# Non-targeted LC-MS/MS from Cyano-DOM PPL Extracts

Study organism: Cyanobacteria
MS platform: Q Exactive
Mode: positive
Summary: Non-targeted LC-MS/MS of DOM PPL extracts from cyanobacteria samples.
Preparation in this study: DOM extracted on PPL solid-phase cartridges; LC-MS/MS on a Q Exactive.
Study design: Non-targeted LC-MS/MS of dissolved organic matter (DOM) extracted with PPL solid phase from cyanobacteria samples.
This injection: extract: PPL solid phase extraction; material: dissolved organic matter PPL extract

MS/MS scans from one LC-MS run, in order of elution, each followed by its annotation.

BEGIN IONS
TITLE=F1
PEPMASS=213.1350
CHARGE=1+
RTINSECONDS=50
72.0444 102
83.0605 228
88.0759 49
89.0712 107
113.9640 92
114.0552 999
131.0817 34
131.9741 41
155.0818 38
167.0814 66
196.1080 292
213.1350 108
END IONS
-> Likely formula C9H16N4O2 ([M+H]+, ion C9H17N4O2+). Class: Carboxylic acids and derivatives.
Structure candidates for C9H16N4O2 [M+H]+, most likely first: N#CCCNCCC(=O)NCCC(N)=O (in silico): 17%; other: 83%
Peak formulas, by exact mass: m/z 213.1350 C9H17N4O2+ precursor; m/z 196.1080 C9H14N3O2+; m/z 167.0814 C8H11N2O2+; m/z 114.0552 C5H8NO2+; m/z 89.0712 C3H9N2O+; m/z 88.0759 C4H10NO+; m/z 83.0605 C4H7N2+; m/z 72.0444 C3H6NO+

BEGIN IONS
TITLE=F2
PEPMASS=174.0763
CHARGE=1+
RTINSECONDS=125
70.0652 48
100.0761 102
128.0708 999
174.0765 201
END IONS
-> Likely formula C7H11NO4 ([M+H]+, ion C7H12NO4+). Class: Carboxylic acids and derivatives.
Peak formulas, by exact mass: m/z 174.0765 C7H12NO4+ precursor; m/z 128.0708 C6H10NO2+; m/z 100.0761 C5H10NO+; m/z 70.0652 C4H8N+

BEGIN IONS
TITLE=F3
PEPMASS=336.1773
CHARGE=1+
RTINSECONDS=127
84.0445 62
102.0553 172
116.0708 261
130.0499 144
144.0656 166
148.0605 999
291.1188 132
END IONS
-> Likely formula C13H22N2O7 ([M+NH4]+, ion C13H26N3O7+). Class: Carboxylic acids and derivatives.
Peak formulas, by exact mass: m/z 291.1188 C11H19N2O7+; m/z 148.0605 C5H10NO4+; m/z 144.0656 C6H10NO3+; m/z 130.0499 C5H8NO3+; m/z 116.0708 C5H10NO2+; m/z 102.0553 C4H8NO2+; m/z 84.0445 C4H6NO+

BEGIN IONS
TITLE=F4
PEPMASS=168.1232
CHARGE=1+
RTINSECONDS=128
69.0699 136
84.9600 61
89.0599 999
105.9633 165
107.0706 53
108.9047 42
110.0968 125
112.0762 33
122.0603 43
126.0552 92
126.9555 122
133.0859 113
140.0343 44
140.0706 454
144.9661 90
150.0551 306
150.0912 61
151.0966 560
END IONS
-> Likely formula C6H14O4 ([M+NH4]+, ion C6H18NO4+).
Structure candidates for C6H14O4 [M+NH4]+, most likely first: Triethylene glycol, OCCOCCOCCO: 30%; other: 70%
Peak formulas, by exact mass: m/z 151.0966 C6H15O4+; m/z 133.0859 C6H13O3+; m/z 107.0706 C4H11O3+; m/z 89.0599 C4H9O2+; m/z 69.0699 C5H9+

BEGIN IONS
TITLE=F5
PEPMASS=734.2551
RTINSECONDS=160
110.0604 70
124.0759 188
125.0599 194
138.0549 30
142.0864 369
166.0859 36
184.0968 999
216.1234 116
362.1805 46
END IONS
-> No annotation.

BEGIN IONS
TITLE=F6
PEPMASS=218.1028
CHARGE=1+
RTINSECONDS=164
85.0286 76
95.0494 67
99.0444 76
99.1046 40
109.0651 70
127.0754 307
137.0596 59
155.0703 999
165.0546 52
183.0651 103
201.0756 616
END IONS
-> Likely formula C9H12O5 ([M+NH4]+, ion C9H16NO5+).
Peak formulas, by exact mass: m/z 201.0756 C9H13O5+; m/z 183.0651 C9H11O4+; m/z 165.0546 C9H9O3+; m/z 155.0703 C8H11O3+; m/z 137.0596 C8H9O2+; m/z 127.0754 C7H11O2+; m/z 109.0651 C7H9O+; m/z 99.0444 C5H7O2+; m/z 95.0494 C6H7O+; m/z 85.0286 C4H5O2+

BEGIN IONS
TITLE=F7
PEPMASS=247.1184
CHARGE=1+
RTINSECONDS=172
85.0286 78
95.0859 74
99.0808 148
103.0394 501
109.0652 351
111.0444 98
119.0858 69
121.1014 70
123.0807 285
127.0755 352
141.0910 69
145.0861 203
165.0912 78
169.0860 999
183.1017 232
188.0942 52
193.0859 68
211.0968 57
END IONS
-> Likely formula C11H18O6 ([M+H]+, ion C11H19O6+).
Peak formulas, by exact mass: m/z 211.0968 C11H15O4+; m/z 193.0859 C11H13O3+; m/z 183.1017 C10H15O3+; m/z 169.0860 C9H13O3+; m/z 165.0912 C10H13O2+; m/z 145.0861 C7H13O3+; m/z 141.0910 C8H13O2+; m/z 127.0755 C7H11O2+; m/z 121.1014 C9H13+; m/z 119.0858 C9H11+; m/z 111.0444 C6H7O2+; m/z 109.0652 C7H9O+; m/z 103.0394 C4H7O3+; m/z 99.0808 C6H11O+; m/z 95.0859 C7H11+; m/z 85.0286 C4H5O2+

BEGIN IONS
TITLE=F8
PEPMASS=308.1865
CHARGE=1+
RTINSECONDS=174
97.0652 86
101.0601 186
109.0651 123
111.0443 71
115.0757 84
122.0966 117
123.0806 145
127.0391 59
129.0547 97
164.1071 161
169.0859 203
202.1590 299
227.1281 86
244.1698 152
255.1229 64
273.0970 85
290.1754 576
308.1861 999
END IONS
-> Likely formula C17H25NO4 ([M+H]+, ion C17H26NO4+).
Peak formulas, by exact mass: m/z 308.1861 C17H26NO4+ precursor; m/z 290.1754 C17H24NO3+; m/z 244.1698 C16H22NO+; m/z 227.1281 C12H19O4+; m/z 202.1590 C14H20N+; m/z 169.0859 C9H13O3+; m/z 164.1071 C10H14NO+; m/z 129.0547 C6H9O3+; m/z 127.0391 C6H7O3+; m/z 122.0966 C8H12N+; m/z 115.0757 C6H11O2+; m/z 111.0443 C6H7O2+; m/z 109.0651 C7H9O+; m/z 101.0601 C5H9O2+; m/z 97.0652 C6H9O+

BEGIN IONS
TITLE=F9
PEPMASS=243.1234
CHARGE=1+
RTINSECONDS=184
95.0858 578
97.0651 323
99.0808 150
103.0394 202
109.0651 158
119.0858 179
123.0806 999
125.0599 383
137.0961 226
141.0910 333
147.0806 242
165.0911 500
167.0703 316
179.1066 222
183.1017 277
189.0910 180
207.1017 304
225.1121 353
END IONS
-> Ion formula C12H19O5+; adduct and structure open.
Peak formulas, by exact mass: m/z 225.1121 C12H17O4+; m/z 207.1017 C12H15O3+; m/z 189.0910 C12H13O2+; m/z 183.1017 C10H15O3+; m/z 179.1066 C11H15O2+; m/z 167.0703 C9H11O3+; m/z 165.0911 C10H13O2+; m/z 147.0806 C10H11O+; m/z 141.0910 C8H13O2+; m/z 137.0961 C9H13O+; m/z 125.0599 C7H9O2+; m/z 119.0858 C9H11+; m/z 109.0651 C7H9O+; m/z 103.0394 C4H7O3+; m/z 99.0808 C6H11O+; m/z 97.0651 C6H9O+; m/z 95.0858 C7H11+

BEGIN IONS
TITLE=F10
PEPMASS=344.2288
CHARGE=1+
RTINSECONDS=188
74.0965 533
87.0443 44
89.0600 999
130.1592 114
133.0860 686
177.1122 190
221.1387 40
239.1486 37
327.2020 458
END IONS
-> Ion formula C14H34NO8+; adduct and structure open. Class: Organooxygen compounds.
Peak formulas, by exact mass: m/z 327.2020 C14H31O8+; m/z 177.1122 C8H17O4+; m/z 133.0860 C6H13O3+; m/z 89.0600 C4H9O2+; m/z 87.0443 C4H7O2+

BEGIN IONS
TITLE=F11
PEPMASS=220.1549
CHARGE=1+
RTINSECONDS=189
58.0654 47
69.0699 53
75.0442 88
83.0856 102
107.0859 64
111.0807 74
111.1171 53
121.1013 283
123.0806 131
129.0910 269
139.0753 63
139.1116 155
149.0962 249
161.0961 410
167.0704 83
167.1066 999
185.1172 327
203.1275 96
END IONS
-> Likely formula C10H18O4 ([M+NH4]+, ion C10H22NO4+).
Peak formulas, by exact mass: m/z 203.1275 C10H19O4+; m/z 185.1172 C10H17O3+; m/z 167.1066 C10H15O2+; m/z 149.0962 C10H13O+; m/z 139.1116 C9H15O+; m/z 139.0753 C8H11O2+; m/z 129.0910 C7H13O2+; m/z 121.1013 C9H13+; m/z 111.1171 C8H15+; m/z 111.0807 C7H11O+; m/z 107.0859 C8H11+; m/z 83.0856 C6H11+; m/z 75.0442 C3H7O2+; m/z 69.0699 C5H9+

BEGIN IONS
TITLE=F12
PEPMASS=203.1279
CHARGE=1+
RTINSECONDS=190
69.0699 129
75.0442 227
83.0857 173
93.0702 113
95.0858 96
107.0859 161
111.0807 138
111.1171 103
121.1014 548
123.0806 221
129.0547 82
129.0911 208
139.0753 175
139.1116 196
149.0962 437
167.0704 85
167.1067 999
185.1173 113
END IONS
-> Ion formula C10H19O4+; adduct and structure open.
Peak formulas, by exact mass: m/z 185.1173 C10H17O3+; m/z 167.1067 C10H15O2+; m/z 149.0962 C10H13O+; m/z 139.1116 C9H15O+; m/z 139.0753 C8H11O2+; m/z 129.0911 C7H13O2+; m/z 129.0547 C6H9O3+; m/z 121.1014 C9H13+; m/z 111.1171 C8H15+; m/z 111.0807 C7H11O+; m/z 107.0859 C8H11+; m/z 95.0858 C7H11+; m/z 93.0702 C7H9+; m/z 83.0857 C6H11+; m/z 75.0442 C3H7O2+; m/z 69.0699 C5H9+

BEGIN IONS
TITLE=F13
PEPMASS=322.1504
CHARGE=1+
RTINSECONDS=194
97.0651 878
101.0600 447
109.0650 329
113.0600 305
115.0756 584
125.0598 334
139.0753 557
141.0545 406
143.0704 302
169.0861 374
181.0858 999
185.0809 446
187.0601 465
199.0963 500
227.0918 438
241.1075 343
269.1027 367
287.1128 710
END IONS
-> Likely formula C13H20O8 ([M+NH4]+, ion C13H24NO8+).
Peak formulas, by exact mass: m/z 287.1128 C13H19O7+; m/z 269.1027 C13H17O6+; m/z 241.1075 C12H17O5+; m/z 227.0918 C11H15O5+; m/z 199.0963 C10H15O4+; m/z 187.0601 C8H11O5+; m/z 185.0809 C9H13O4+; m/z 181.0858 C10H13O3+; m/z 169.0861 C9H13O3+; m/z 143.0704 C7H11O3+; m/z 141.0545 C7H9O3+; m/z 139.0753 C8H11O2+; m/z 125.0598 C7H9O2+; m/z 115.0756 C6H11O2+; m/z 113.0600 C6H9O2+; m/z 109.0650 C7H9O+; m/z 101.0600 C5H9O2+; m/z 97.0651 C6H9O+

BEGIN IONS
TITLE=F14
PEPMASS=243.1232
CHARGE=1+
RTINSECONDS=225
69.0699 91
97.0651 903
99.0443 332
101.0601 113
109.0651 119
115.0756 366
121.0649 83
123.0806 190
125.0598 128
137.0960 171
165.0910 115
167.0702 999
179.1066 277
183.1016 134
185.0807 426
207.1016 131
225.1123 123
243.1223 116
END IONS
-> Ion formula C12H19O5+; adduct and structure open.
Peak formulas, by exact mass: m/z 243.1223 C12H19O5+ precursor; m/z 225.1123 C12H17O4+; m/z 207.1016 C12H15O3+; m/z 185.0807 C9H13O4+; m/z 183.1016 C10H15O3+; m/z 179.1066 C11H15O2+; m/z 167.0702 C9H11O3+; m/z 165.0910 C10H13O2+; m/z 137.0960 C9H13O+; m/z 125.0598 C7H9O2+; m/z 121.0649 C8H9O+; m/z 115.0756 C6H11O2+; m/z 109.0651 C7H9O+; m/z 101.0601 C5H9O2+; m/z 99.0443 C5H7O2+; m/z 97.0651 C6H9O+; m/z 69.0699 C5H9+

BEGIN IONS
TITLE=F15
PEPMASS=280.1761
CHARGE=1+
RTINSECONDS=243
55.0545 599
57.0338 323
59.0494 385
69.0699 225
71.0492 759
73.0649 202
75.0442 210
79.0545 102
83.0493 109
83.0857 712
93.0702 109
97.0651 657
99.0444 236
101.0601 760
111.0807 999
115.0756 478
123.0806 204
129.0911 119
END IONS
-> Likely formula C12H22O6 ([M+NH4]+, ion C12H26NO6+).
Peak formulas, by exact mass: m/z 129.0911 C7H13O2+; m/z 115.0756 C6H11O2+; m/z 111.0807 C7H11O+; m/z 101.0601 C5H9O2+; m/z 99.0444 C5H7O2+; m/z 97.0651 C6H9O+; m/z 93.0702 C7H9+; m/z 83.0857 C6H11+; m/z 83.0493 C5H7O+; m/z 79.0545 C6H7+; m/z 75.0442 C3H7O2+; m/z 73.0649 C4H9O+; m/z 71.0492 C4H7O+; m/z 69.0699 C5H9+; m/z 59.0494 C3H7O+; m/z 57.0338 C3H5O+; m/z 55.0545 C4H7+

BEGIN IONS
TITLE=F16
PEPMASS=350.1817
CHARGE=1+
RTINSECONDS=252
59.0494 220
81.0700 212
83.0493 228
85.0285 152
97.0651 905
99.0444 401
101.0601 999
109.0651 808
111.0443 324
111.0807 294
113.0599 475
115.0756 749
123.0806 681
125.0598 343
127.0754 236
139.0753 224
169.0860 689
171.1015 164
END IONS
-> Likely formula C15H24O8 ([M+NH4]+, ion C15H28NO8+).
Peak formulas, by exact mass: m/z 171.1015 C9H15O3+; m/z 169.0860 C9H13O3+; m/z 139.0753 C8H11O2+; m/z 127.0754 C7H11O2+; m/z 125.0598 C7H9O2+; m/z 115.0756 C6H11O2+; m/z 113.0599 C6H9O2+; m/z 111.0807 C7H11O+; m/z 111.0443 C6H7O2+; m/z 109.0651 C7H9O+; m/z 101.0601 C5H9O2+; m/z 99.0444 C5H7O2+; m/z 97.0651 C6H9O+; m/z 85.0285 C4H5O2+; m/z 83.0493 C5H7O+; m/z 81.0700 C6H9+; m/z 59.0494 C3H7O+

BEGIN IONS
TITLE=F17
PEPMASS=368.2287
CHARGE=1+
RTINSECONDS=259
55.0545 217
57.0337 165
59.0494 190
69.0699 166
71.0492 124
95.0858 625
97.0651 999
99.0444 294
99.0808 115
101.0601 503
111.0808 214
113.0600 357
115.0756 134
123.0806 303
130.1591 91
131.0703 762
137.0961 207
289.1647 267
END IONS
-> Likely formula C16H30O8 ([M+NH4]+, ion C16H34NO8+).
Peak formulas, by exact mass: m/z 289.1647 C14H25O6+; m/z 137.0961 C9H13O+; m/z 131.0703 C6H11O3+; m/z 115.0756 C6H11O2+; m/z 113.0600 C6H9O2+; m/z 111.0808 C7H11O+; m/z 101.0601 C5H9O2+; m/z 99.0808 C6H11O+; m/z 99.0444 C5H7O2+; m/z 97.0651 C6H9O+; m/z 95.0858 C7H11+; m/z 71.0492 C4H7O+; m/z 69.0699 C5H9+; m/z 59.0494 C3H7O+; m/z 57.0337 C3H5O+; m/z 55.0545 C4H7+

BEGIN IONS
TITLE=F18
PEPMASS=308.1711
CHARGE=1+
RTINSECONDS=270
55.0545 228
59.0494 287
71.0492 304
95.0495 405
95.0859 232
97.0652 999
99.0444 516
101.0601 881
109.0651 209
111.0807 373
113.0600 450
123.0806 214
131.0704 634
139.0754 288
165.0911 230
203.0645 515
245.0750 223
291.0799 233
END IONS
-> Likely formula C13H22O7 ([M+NH4]+, ion C13H26NO7+).
Peak formulas, by exact mass: m/z 165.0911 C10H13O2+; m/z 139.0754 C8H11O2+; m/z 131.0704 C6H11O3+; m/z 113.0600 C6H9O2+; m/z 111.0807 C7H11O+; m/z 109.0651 C7H9O+; m/z 101.0601 C5H9O2+; m/z 99.0444 C5H7O2+; m/z 97.0652 C6H9O+; m/z 95.0859 C7H11+; m/z 95.0495 C6H7O+; m/z 71.0492 C4H7O+; m/z 59.0494 C3H7O+; m/z 55.0545 C4H7+

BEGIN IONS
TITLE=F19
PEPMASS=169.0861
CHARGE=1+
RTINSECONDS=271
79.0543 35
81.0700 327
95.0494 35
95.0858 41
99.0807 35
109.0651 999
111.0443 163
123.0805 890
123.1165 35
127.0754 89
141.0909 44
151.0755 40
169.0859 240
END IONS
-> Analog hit: FA 9:2 | [M+H]+ | delta +13.9793 | +O -H2. That gives C9H12O3 ([M+H]+). The scaffold is a hypothesis.
Peak formulas, by exact mass: m/z 169.0859 C9H13O3+ precursor; m/z 151.0755 C9H11O2+; m/z 111.0443 C6H7O2+; m/z 109.0651 C7H9O+; m/z 99.0807 C6H11O+; m/z 95.0858 C7H11+; m/z 95.0494 C6H7O+; m/z 81.0700 C6H9+; m/z 79.0543 C6H7+

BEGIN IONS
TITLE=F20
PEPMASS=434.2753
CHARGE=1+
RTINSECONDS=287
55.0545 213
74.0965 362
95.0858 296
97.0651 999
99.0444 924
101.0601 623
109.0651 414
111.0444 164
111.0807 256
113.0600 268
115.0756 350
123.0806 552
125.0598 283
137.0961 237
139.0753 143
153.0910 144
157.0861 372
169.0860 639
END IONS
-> Ion formula probably C21H40NO8+.
Peak formulas, by exact mass: m/z 169.0860 C9H13O3+; m/z 157.0861 C8H13O3+; m/z 153.0910 C9H13O2+; m/z 139.0753 C8H11O2+; m/z 137.0961 C9H13O+; m/z 125.0598 C7H9O2+; m/z 115.0756 C6H11O2+; m/z 113.0600 C6H9O2+; m/z 111.0807 C7H11O+; m/z 111.0444 C6H7O2+; m/z 109.0651 C7H9O+; m/z 101.0601 C5H9O2+; m/z 99.0444 C5H7O2+; m/z 97.0651 C6H9O+; m/z 95.0858 C7H11+; m/z 55.0545 C4H7+
